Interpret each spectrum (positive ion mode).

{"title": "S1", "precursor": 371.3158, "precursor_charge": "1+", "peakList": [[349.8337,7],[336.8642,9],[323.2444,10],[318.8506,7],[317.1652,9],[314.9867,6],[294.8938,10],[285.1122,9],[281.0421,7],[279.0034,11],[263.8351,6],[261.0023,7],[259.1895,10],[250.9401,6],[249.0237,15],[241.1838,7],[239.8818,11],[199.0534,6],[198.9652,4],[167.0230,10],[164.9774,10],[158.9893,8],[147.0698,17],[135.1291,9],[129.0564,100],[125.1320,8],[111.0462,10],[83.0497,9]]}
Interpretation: Ion formula C22H43O4+; adduct and structure open. Confidence 0.97. Retention 133 s.
Peak assignments: 83.0497: C5H7O+ | 129.0564: C6H9O3+

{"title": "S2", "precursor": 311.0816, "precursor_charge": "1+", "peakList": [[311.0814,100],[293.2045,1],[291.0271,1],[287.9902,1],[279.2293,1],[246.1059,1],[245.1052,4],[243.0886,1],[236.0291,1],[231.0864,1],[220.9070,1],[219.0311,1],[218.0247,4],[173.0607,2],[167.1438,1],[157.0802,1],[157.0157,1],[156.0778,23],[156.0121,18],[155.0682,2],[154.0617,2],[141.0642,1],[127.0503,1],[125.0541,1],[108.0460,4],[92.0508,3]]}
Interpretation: Sulfadimethoxine, C12H14N4O4S, [M+H]+, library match (level 2). SMILES c1(N)ccc(S(=O)(=O)Nc2cc(OC)nc(OC)n2)cc1 Ambiguous: Sulfadoxine (COc1ncnc(NS(=O)(=O)c2ccc(N)cc2)c1OC) fits too. Class: Benzenoids > Benzene and substituted derivatives. Retention 301 s.
Peak assignments: 92.0508: C6H6N+ | 108.0460: C6H6NO+ | 127.0503: C5H7N2O2+ (C7H8N2O2S lost) | 154.0617: C6H8N3O2+ (C6H7NO2S lost) | 156.0121: C6H6NO2S+ (C6H9N3O2 lost) | 156.0778: C6H10N3O2+ (C6H5NO2S lost) | 218.0247: C6H8N3O4S+ (C6H7N lost) | 245.1052: C12H13N4O2+ (H2O2S lost) | 311.0814: C12H15N4O4S+ precursor

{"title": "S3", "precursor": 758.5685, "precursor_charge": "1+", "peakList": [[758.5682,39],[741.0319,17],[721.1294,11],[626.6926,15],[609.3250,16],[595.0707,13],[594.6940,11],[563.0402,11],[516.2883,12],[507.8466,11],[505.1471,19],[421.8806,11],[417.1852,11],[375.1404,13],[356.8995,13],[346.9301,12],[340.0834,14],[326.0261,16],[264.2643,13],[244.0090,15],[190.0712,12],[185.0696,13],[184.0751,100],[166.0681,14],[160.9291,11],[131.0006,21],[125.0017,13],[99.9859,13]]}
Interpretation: Level 3: PC 34:2 | C42H80NO8P | [M+H]+. Sum composition; the individual chains are not resolved. Retention 478 s.
Peak assignments: 184.0751: C5H15NO4P+ | 185.0696: C8H11NO4+• | 190.0712: C7H12NO5+ | 516.2883: C26H45O8P+• | 758.5682: C42H81NO8P+ precursor

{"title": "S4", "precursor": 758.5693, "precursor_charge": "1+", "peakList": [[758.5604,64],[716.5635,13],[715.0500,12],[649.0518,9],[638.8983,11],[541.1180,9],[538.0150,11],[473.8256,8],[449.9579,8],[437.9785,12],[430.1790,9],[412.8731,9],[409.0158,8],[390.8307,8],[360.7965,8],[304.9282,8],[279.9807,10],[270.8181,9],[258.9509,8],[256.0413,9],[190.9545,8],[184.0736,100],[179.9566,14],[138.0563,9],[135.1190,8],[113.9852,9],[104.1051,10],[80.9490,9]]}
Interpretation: [M+H]+ of PC 34:2, C42H80NO8P (rule-based lipid annotation). Retention 486 s.
Peak assignments: 138.0563: C7H8NO2+ | 184.0736: C5H15NO4P+ | 716.5635: C40H79NO7P+ (C2H2O lost)

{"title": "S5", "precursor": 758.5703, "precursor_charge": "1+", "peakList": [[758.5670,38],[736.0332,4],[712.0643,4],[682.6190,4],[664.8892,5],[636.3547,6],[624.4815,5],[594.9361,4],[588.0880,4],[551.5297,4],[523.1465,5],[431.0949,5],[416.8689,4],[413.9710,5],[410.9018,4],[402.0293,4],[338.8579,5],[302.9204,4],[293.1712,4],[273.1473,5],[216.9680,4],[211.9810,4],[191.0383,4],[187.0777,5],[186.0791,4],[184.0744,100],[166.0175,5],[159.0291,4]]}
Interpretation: [M+H]+ of PC 34:2, C42H80NO8P (rule-based lipid annotation). Retention 487 s.
Peak assignments: 184.0744: C5H15NO4P+ | 273.1473: C10H26O6P+ | 624.4815: C36H67NO5P+ (C6H14O3 lost) | 758.5670: C42H81NO8P+ precursor

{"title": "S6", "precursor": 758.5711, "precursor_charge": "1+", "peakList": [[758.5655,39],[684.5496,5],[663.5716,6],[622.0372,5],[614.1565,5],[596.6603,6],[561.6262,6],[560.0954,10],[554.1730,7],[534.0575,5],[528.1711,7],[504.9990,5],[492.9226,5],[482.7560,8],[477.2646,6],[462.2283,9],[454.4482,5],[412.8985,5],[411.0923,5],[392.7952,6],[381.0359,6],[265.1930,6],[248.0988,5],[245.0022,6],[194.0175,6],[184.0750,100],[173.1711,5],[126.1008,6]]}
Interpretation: phosphatidylcholine; PC 34:2; C42H80NO8P; [M+H]+. Only the total of carbons and double bonds is known. Retention 497 s.
Peak assignments: 184.0750: C5H15NO4P+ | 265.1930: C13H30O3P+ | 462.2283: C21H37NO8P+ | 477.2646: C23H42O8P+ | 758.5655: C42H81NO8P+ precursor

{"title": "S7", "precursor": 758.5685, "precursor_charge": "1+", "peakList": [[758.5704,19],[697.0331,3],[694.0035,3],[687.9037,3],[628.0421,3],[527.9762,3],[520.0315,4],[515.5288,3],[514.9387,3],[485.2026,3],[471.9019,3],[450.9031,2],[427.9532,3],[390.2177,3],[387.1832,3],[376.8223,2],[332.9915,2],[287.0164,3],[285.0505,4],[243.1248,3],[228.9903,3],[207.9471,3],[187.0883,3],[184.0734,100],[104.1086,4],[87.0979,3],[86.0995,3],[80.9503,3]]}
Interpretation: PC 34:2, C42H80NO8P, [M+H]+; phosphatidylcholine by its class-specific fragments. Retention 518 s.
Peak assignments: 184.0734: C5H15NO4P+ | 758.5704: C42H81NO8P+ precursor

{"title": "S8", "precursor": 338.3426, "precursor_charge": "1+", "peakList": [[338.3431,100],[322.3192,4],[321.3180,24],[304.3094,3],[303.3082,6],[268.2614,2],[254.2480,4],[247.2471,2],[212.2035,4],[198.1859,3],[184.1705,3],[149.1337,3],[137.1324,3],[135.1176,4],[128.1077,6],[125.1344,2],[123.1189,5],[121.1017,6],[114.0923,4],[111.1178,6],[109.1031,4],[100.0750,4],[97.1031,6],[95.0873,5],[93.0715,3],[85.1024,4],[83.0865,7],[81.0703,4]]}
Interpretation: Likely formula C22H43NO ([M+H]+, ion C22H44NO+). Likely class: Fatty Acyls. Confidence 0.95. Retention 519 s.
Peak assignments: 81.0703: C6H9+ | 83.0865: C6H11+ | 85.1024: C6H13+ | 111.1178: C8H15+ | 114.0923: C6H12NO+ | 121.1017: C9H13+ | 128.1077: C7H14NO+ | 135.1176: C10H15+ | 137.1324: C10H17+ | 149.1337: C11H17+ (C11H27NO lost) | 184.1705: C11H22NO+ (C11H22 lost) | 198.1859: C12H24NO+ (C10H20 lost) | 254.2480: C16H32NO+ (C6H12 lost) | 303.3082: C22H39+ (H2O + NH3 lost) | 321.3180: C22H41O+ (NH3 lost) | 338.3431: C22H44NO+ precursor

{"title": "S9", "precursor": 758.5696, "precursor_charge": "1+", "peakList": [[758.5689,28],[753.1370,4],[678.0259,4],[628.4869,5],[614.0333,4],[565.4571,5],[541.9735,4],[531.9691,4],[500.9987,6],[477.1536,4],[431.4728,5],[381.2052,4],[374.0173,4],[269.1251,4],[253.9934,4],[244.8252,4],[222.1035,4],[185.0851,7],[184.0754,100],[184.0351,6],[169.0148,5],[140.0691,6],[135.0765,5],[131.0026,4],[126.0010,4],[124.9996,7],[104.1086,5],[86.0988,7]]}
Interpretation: Level 3: PC 34:2 | C42H80NO8P | [M+H]+. Retention 520 s.
Peak assignments: 104.1086: C5H14NO+ | 124.9996: C2H6O4P+ | 169.0148: C7H5O5+ | 184.0754: C5H15NO4P+ | 381.2052: C17H34O7P+ | 758.5689: C42H81NO8P+ precursor

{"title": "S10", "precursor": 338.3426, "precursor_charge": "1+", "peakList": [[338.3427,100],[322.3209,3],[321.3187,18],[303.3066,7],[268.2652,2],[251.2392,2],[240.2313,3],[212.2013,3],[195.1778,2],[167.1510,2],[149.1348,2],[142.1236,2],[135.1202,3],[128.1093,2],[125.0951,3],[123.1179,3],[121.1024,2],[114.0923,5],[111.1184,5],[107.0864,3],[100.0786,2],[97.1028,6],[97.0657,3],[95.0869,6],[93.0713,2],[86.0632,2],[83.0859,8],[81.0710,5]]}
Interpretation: Likely formula C22H43NO ([M+H]+, ion C22H44NO+). Likely class: Fatty Acyls. Confidence 0.96. Retention 520 s.
Peak assignments: 81.0710: C6H9+ | 83.0859: C6H11+ | 93.0713: C7H9+ | 95.0869: C7H11+ | 97.0657: C6H9O+ | 97.1028: C7H13+ | 107.0864: C8H11+ | 111.1184: C8H15+ | 114.0923: C6H12NO+ | 121.1024: C9H13+ | 123.1179: C9H15+ | 142.1236: C8H16NO+ (C14H28 lost) | 212.2013: C13H26NO+ (C9H18 lost) | 251.2392: C17H31O+ (C5H13N lost) | 268.2652: C17H34NO+ (C5H10 lost) | 303.3066: C22H39+ (H2O + NH3 lost) | 321.3187: C22H41O+ (NH3 lost) | 338.3427: C22H44NO+ precursor

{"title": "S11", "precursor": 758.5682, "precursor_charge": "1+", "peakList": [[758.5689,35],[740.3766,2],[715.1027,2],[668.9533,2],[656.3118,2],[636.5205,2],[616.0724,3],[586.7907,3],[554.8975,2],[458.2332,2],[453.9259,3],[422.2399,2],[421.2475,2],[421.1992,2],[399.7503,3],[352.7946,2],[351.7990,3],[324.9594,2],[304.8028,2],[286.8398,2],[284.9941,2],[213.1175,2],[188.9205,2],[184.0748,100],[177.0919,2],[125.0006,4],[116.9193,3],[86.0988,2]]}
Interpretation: phosphatidylcholine; PC 34:2; C42H80NO8P; [M+H]+. Retention 524 s.
Peak assignments: 184.0748: C5H15NO4P+ | 758.5689: C42H81NO8P+ precursor

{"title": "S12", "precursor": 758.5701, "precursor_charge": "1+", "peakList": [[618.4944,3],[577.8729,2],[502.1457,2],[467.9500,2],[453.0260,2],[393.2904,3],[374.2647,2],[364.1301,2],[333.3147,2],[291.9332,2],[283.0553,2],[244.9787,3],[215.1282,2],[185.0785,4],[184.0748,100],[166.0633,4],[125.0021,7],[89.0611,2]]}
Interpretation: Lipid: PC 34:2 (C42H80NO8P, [M+H]+). Retention 526 s.
Peak assignments: 184.0748: C5H15NO4P+

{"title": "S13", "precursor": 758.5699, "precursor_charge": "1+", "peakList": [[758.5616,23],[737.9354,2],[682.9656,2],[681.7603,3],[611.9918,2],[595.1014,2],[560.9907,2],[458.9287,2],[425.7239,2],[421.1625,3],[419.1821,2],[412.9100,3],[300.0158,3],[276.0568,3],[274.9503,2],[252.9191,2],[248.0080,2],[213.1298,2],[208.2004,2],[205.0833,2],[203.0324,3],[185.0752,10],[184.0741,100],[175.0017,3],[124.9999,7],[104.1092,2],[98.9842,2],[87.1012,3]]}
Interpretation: [M+H]+ of PC 34:2, C42H80NO8P (rule-based lipid annotation). Retention 529 s.
Peak assignments: 124.9999: C2H6O4P+ | 184.0741: C5H15NO4P+

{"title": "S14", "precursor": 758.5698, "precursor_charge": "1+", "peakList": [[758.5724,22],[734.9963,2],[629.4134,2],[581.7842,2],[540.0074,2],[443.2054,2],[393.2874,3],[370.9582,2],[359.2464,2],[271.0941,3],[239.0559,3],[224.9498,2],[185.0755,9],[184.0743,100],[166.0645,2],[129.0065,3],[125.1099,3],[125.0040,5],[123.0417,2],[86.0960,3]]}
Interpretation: phosphatidylcholine; PC 34:2; C42H80NO8P; [M+H]+. Sum composition; the individual chains are not resolved. Retention 530 s.
Peak assignments: 184.0743: C5H15NO4P+ | 758.5724: C42H81NO8P+ precursor

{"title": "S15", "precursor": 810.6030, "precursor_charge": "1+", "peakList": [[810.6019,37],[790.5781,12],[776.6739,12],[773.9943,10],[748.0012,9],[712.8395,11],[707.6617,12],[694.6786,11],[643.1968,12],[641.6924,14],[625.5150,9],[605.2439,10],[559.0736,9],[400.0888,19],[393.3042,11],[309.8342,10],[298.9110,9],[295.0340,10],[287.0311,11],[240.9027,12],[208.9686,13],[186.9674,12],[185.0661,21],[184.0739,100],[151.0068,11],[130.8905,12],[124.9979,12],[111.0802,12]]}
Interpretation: Fragments are those of a phosphatidylcholine. Mass fits PC 38:4, C46H84NO8P, as [M+H]+. Retention 534 s.
Peak assignments: 111.0802: C7H11O+ | 184.0739: C5H15NO4P+ | 393.3042: C24H41O4+ | 810.6019: C46H85NO8P+ precursor

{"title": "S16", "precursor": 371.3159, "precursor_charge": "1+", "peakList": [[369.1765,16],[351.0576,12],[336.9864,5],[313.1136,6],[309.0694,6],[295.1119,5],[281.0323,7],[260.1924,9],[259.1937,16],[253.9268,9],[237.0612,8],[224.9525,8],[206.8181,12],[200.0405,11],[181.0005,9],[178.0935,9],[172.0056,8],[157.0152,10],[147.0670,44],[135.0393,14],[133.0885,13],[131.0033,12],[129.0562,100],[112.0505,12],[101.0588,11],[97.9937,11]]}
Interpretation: Ion formula C22H43O4+; adduct and structure open. Confidence 0.99. Retention 535 s.
Peak assignments: 129.0562: C6H9O3+ | 147.0670: C6H11O4+

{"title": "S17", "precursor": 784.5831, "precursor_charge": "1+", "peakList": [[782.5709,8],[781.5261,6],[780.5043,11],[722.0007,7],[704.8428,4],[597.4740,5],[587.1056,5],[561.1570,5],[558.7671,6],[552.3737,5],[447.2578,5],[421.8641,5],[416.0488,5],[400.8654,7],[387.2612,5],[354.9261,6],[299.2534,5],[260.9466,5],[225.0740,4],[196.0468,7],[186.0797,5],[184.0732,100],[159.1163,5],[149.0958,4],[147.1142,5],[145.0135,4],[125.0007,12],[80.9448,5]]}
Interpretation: Ion formula C44H83NO8P+; adduct and structure open. Likely class: Glycerophospholipids. Confidence 0.99. Retention 556 s.
Peak assignments: 125.0007: C2H6O4P+ | 145.0135: C5H5O5+ | 184.0732: C9H12O4+•

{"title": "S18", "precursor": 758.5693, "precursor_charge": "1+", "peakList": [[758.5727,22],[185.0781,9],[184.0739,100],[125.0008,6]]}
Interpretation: PC 34:2, C42H80NO8P, [M+H]+; phosphatidylcholine by its class-specific fragments. Retention 557 s.
Peak assignments: 125.0008: C2H6O4P+ | 184.0739: C5H15NO4P+ | 758.5727: C42H81NO8P+ precursor

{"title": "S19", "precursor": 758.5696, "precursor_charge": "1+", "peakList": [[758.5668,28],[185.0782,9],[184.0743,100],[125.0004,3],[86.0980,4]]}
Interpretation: Fragments are those of a phosphatidylcholine. Mass fits PC 34:2, C42H80NO8P, as [M+H]+. Retention 560 s.
Peak assignments: 184.0743: C5H15NO4P+ | 758.5668: C42H81NO8P+ precursor

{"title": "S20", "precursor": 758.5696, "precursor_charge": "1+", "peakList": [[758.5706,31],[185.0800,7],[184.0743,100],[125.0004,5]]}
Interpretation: phosphatidylcholine; PC 34:2; C42H80NO8P; [M+H]+. Retention 561 s.
Peak assignments: 125.0004: C2H6O4P+ | 184.0743: C5H15NO4P+ | 758.5706: C42H81NO8P+ precursor

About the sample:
Mass spectrometer: maXis 4G
Run type: blank
Project: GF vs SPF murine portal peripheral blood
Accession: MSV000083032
